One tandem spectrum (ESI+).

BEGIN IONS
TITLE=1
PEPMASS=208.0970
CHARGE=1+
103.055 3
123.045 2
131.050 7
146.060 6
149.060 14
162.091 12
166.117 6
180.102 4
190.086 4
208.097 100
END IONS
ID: C11H14NO3+; most likely C11H13NO3 as [M+H]+. No structure assigned. tR 3.1 min.
Peak formulas, by exact mass: 103.055 C8H7+; 123.045 C7H7O2+ (C4H7NO lost); 131.050 C9H7O+ (C2H7NO2 lost); 146.060 C9H8NO+ (C2H6O2 lost); 149.060 C9H9O2+ (C2H5NO lost); 162.091 C10H12NO+ (CH2O2 lost); 180.102 C10H14NO2+ (CO lost); 190.086 C11H12NO2+ (H2O lost); 208.097 C11H14NO3+ precursor

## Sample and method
Sample origin: Homo sapiens
Instrument: Q Exactive
Study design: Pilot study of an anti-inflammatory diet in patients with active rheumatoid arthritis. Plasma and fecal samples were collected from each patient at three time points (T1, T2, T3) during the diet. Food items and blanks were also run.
Time: visit T2
Method: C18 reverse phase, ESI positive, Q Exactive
Treatment: anti-inflammatory diet
Extract: methanol-water (1:1)
Material: feces
Clinical group: rheumatoid arthritis
Project: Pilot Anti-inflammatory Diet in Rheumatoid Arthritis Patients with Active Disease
Keywords: rheumatoid arthritis, diet
Repository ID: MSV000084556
